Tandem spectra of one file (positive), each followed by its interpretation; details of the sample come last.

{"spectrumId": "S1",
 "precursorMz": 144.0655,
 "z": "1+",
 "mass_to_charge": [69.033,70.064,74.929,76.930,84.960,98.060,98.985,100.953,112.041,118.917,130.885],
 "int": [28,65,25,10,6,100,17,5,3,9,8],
 "assignment": ["C4H5O+ loss of C2H5NO2","C4H8N+ loss of C2H2O3","","","","C5H8NO+ loss of CH2O2","","","","",""]}
Likely formula C6H9NO3 ([M+H]+, ion C6H10NO3+). Confidence 0.94. Observed at 3.8 min.
Structure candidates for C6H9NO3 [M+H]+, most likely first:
- O=C(O)CN1CCCC1=O, p=0.09
- O=C1CCCC(C(=O)O)N1, p=0.05
- not listed, p=0.86

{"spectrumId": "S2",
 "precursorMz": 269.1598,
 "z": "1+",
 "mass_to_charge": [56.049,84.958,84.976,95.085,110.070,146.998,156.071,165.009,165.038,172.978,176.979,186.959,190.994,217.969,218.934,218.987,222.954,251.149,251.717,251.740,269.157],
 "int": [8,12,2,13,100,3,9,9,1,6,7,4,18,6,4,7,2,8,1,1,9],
 "assignment": ["C3H6N+","","","C7H11+","C5H8N3+","","","","","","","","","","","","","C12H19N4O2+ loss of H2O","","","C12H21N4O3+ precursor"]}
Likely formula C12H20N4O3 ([M+H]+, ion C12H21N4O3+). Class: Carboxylic acids and derivatives. Confidence 0.96. Observed at 2.4 min.
Structure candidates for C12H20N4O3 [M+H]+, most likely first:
- Histidinyl-Leucine, CC(C)CC(NC(=O)C(N)Cc1c[nH]cn1)C(=O)O, p=0.13
- Histidinyl-Isoleucine, CCC(C)C(NC(=O)C(N)Cc1c[nH]cn1)C(=O)O, p=0.06
- not listed, p=0.81

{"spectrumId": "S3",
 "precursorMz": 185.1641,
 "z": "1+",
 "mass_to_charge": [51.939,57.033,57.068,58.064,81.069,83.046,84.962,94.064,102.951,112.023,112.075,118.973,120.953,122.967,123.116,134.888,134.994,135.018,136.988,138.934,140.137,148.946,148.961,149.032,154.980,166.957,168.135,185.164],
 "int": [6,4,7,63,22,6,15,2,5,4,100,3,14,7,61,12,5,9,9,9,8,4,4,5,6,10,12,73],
 "assignment": ["","","","C3H8N+","C6H9+","","","","","","C6H10NO+ loss of C4H11N","","","","C9H15+ loss of CH6N2O","","","","","","","","","","","","","C10H21N2O+ precursor"]}
Composition C10H21N2O+; not identified further. Confidence 1.00. Observed at 2.7 min.

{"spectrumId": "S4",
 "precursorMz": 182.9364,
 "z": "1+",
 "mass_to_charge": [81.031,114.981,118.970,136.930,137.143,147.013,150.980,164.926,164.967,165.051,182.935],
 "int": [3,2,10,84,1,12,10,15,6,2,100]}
Composition C5H2ClNaO2P+; not identified further. Confidence 0.98. Observed at 3.7 min.

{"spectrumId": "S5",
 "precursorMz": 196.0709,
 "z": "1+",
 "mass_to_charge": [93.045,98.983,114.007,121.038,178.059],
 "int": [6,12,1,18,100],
 "assignment": ["C5H5N2+","","","C6H5N2O+ loss of C2H5NO2","C8H8N3O2+ loss of H2O"]}
Likely formula C8H9N3O3 ([M+H]+, ion C8H10N3O3+). Confidence 0.89. Observed at 2.3 min.

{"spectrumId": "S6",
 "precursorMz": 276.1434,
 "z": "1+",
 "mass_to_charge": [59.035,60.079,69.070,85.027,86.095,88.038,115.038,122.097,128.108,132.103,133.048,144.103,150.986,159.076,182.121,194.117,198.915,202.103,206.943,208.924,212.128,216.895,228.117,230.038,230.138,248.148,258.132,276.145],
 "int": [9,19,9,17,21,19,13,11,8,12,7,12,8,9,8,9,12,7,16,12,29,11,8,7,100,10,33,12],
 "assignment": ["","","C5H9+","C4H5O2+","C5H12N+","C3H6NO2+","C5H7O3+","C8H12N+","C7H14NO+","","C5H9O4+","","","","","C11H16NO2+ loss of CH6O4","","","","","C11H18NO3+ loss of CH2O2 + H2O","","","","C11H20NO4+ loss of CH2O2","C11H22NO5+ loss of CO","C12H20NO5+ loss of H2O","C12H22NO6+ precursor"]}
Composition C12H22NO6+; not identified further. Confidence 0.99. Observed at 3.1 min.

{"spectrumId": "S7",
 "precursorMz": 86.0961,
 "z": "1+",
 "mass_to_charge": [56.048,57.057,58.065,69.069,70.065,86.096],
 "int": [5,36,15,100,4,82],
 "assignment": ["C3H6N+ loss of C2H6","","C3H8N+ loss of C2H4","C5H9+ loss of NH3","","C5H12N+ precursor"]}
Composition C5H12N+; not identified further. Confidence 1.00. Observed at 2.7 min.

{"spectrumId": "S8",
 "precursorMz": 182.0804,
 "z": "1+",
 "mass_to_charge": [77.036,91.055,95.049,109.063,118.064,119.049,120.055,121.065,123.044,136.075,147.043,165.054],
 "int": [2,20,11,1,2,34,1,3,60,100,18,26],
 "assignment": ["","C7H7+ loss of C2H5NO3","C6H7O+ loss of C3H5NO2","","","C8H7O+ loss of CH5NO2","","","C7H7O2+ loss of C2H5NO","C8H10NO+ loss of CH2O2","C9H7O2+ loss of H2O + NH3","C9H9O3+ loss of NH3"]}
Composition C9H12NO3+; not identified further. Class: Carboxylic acids and derivatives. Confidence 1.00. Observed at 2.8 min.

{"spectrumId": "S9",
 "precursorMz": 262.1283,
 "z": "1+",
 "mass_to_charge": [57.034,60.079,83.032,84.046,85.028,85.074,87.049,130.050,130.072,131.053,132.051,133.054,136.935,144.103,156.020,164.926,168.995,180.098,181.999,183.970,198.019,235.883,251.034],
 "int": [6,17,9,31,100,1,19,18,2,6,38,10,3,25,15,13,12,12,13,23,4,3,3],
 "assignment": ["C3H5O+","C3H10N+","","","C4H5O2+","","","C5H8NO3+","","","","","","","","","","","","","","",""]}
Level 3: CAR 4:1;O2 | C11H19NO6 | [M+H]+. Only the carbons, unsaturation and extra oxygens of the chain are known. Observed at 2.5 min.

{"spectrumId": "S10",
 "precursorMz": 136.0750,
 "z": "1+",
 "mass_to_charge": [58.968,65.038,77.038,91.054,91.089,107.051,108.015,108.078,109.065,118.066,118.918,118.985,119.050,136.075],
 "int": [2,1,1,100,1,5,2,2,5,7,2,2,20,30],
 "assignment": ["","","","C7H7+ loss of CH3NO","","","","","C7H9O+ loss of HCN","C8H8N+ loss of H2O","","","C8H7O+ loss of NH3","C8H10NO+ precursor"]}
Composition C8H10NO+; not identified further. Possibly formed in the source. Confidence 1.00. Observed at 2.8 min.

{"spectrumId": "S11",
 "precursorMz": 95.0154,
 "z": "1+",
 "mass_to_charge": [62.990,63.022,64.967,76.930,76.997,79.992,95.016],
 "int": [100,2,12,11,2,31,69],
 "assignment": ["CH3OS+ loss of CH4O","","","","","","C2H7O2S+ precursor"]}
Composition C2H7O2S+; not identified further. Confidence 0.98. Observed at 1.8 min.

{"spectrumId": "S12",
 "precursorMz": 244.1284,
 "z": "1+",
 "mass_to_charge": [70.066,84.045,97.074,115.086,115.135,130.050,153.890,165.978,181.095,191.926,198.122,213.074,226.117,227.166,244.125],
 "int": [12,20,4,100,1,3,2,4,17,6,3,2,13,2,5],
 "assignment": ["C4H8N+","C4H6NO+","","C5H11N2O+","","","","","C9H13N2O2+ loss of CH5NO2","","","","C10H16N3O3+ loss of H2O","","C10H18N3O4+ precursor"]}
Likely formula C10H17N3O4 ([M+H]+, ion C10H18N3O4+). Class: Carboxylic acids and derivatives. Confidence 0.74. Observed at 2.4 min.
Structure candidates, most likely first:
- NC(CCC(=O)NC1CCCNC1=O)C(=O)O as [M+H]+ (in silico), p=0.14
- Prolyl-Gamma-glutamate, NC(CCC(=O)NC(=O)C1CCCN1)C(=O)O as [M+H]+, p=0.08
- N5-((S)-4-Amino-1-carboxybutyl)-glutamine, NCCCC(NC(=O)CCC(N)C(=O)O)C(=O)O as [M+H-H2O]+, p=0.03
- not listed, p=0.75

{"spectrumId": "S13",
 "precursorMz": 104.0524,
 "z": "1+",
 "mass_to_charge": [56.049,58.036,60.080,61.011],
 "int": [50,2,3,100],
 "assignment": ["C3H6N+ loss of CH4S","","","C2H5S+ loss of C2H5N"]}
Likely formula C4H9NS ([M+H]+, ion C4H10NS+). Confidence 0.94. Observed at 2.0 min.
Structure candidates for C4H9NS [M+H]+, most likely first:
- CSCCC=N (in silico), p=0.17
- 1-(methylsulfanylmethyl)aziridine, CSCN1CC1, p=0.10
- N-(methylsulfanylmethyl)ethenamine, C=CNCSC, p=0.05
- not listed, p=0.68

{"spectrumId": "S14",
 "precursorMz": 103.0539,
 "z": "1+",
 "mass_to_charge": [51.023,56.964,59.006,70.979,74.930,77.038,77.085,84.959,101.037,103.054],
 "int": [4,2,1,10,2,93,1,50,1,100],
 "assignment": ["C4H3+ loss of C4H4","","","","","C6H5+ loss of C2H2","","","","C8H7+ precursor"]}
Composition C8H7+; not identified further. Possibly formed in the source. Confidence 0.91. Observed at 4.1 min.

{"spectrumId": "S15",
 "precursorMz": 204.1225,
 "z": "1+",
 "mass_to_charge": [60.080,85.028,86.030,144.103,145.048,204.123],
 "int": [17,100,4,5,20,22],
 "assignment": ["C3H10N+ protonated trimethylamine","C4H5O2+ acylcarnitine marker","","","","C9H18NO4+ precursor"]}
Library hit: Acetylcarnitine; C9H18NO4; [M]+; CC(=O)OC(CC(=O)O)C[N+](C)(C)C. Observed at 1.8 min.

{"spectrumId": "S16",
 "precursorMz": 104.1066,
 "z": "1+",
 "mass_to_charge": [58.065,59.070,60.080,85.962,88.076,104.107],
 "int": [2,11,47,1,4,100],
 "assignment": ["C3H8N+ dimethyliminium","","C3H10N+ protonated trimethylamine","","C4H10NO+ loss of CH4","C5H14NO+ precursor"]}
Choline, C[N+](C)(C)CCO; C5H14NO, [M]+. No standard was run. Class: Organonitrogen compounds. Confidence 0.92. Observed at 1.8 min.
Structure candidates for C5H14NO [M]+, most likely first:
- Choline, C[N+](C)(C)CCO, p=0.92
- not listed, p=0.08

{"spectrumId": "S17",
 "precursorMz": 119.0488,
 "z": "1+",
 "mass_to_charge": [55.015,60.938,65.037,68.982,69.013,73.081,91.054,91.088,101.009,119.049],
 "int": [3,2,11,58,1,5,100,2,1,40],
 "assignment": ["","","","","","","C7H7+ loss of CO","","","C8H7O+ precursor"]}
Composition C8H7O+; not identified further. Another ion of the same compound would help confirm this. Confidence 0.94. Observed at 2.8 min.

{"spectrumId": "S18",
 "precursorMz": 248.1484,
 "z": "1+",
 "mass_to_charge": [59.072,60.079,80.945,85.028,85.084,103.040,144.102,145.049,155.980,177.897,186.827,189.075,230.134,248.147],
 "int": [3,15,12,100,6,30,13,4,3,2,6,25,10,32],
 "assignment": ["","","","C4H5O2+","","C4H7O3+","C7H14NO2+","","","","","C8H13O5+ loss of C3H9N","","C11H22NO5+ precursor"]}
Lipid CAR 4:0;O (C11H21NO5, [M+H]+), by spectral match. The places of the oxygens and of any double bond are not determined. Observed at 2.3 min.

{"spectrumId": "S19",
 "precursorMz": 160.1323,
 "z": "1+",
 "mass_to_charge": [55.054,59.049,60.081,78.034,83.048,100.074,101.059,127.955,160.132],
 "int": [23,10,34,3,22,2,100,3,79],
 "assignment": ["C4H7+","C3H7O+","C3H10N+","","","","C5H9O2+ loss of C3H9N","","C8H18NO2+ precursor"]}
Composition C8H18NO2+; not identified further. Confidence 1.00. Observed at 1.6 min.

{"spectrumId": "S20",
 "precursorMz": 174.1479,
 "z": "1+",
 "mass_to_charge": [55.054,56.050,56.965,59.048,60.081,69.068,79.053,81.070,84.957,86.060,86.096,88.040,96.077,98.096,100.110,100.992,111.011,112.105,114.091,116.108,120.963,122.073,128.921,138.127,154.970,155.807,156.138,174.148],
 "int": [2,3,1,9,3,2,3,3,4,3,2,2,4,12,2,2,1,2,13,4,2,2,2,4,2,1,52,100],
 "assignment": ["C4H7+","C3H6N+","","C3H7O+","C3H10N+","","C6H7+ loss of C3H13NO2","C6H9+ loss of C3H11NO2","","C4H8NO+ loss of C5H12O","","","","C6H12N+ loss of C3H8O2","","","","","C6H12NO+ loss of C3H8O","C6H14NO+ loss of C3H6O","","","","C9H16N+ loss of 2 H2O","","","C9H18NO+ loss of H2O","C9H20NO2+ precursor"]}
Composition C9H20NO2+; not identified further. Confidence 1.00. Observed at 2.7 min.
Structure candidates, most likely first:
- Triisopropanolamine, CC(O)CN(CC(C)O)CC(C)O as [M+H-H2O]+, p=0.30
- 1-(2,6-dimethylmorpholin-4-yl)propan-2-ol, CC(O)CN1CC(C)OC(C)C1 as [M+H]+, p=0.14
- not listed, p=0.56

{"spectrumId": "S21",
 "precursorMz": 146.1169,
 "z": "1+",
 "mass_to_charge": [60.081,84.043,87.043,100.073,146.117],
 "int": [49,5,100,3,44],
 "assignment": ["C3H10N+ loss of C4H6O2","","C4H7O2+ loss of C3H9N","","C7H16NO2+ precursor"]}
Composition C7H16NO2+; not identified further. Confidence 1.00. Observed at 1.4 min.

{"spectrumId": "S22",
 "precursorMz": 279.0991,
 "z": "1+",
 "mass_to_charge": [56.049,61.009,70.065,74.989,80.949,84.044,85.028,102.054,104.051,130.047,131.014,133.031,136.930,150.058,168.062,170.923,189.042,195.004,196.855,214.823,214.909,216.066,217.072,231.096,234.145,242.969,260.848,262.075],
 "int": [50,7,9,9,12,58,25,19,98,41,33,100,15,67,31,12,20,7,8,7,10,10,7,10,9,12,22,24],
 "assignment": ["C3H6N+","","","","","C4H6NO+","C4H5O2+","C4H8NO2+","C4H10NS+","","","C5H9O2S+","","C5H12NO2S+","","","","","","","","","","","","","","C10H16NO5S+ loss of NH3"]}
Tentative: gamma-Glutamylmethionine (C10H18N2O5S, [M+H]+), CSCCC(NC(=O)CCC(N)C(=O)O)C(=O)O, or a close isomer. (Carboxylic acids and derivatives). Observed at 4.1 min.

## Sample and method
Organism: Mus musculus
Acquired on: 6545 Q-TOF LC/MS
Study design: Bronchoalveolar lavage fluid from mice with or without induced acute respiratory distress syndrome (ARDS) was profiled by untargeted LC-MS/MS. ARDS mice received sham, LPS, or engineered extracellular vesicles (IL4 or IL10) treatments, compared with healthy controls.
This injection: material: bronchoalveolar lavage fluid; health: healthy; extract: chloroform-methanol-water (1:3:1); latitude and longitude as deposited: 40.00 N, 83.02 W; treatment: no ARDS, untreated
Study: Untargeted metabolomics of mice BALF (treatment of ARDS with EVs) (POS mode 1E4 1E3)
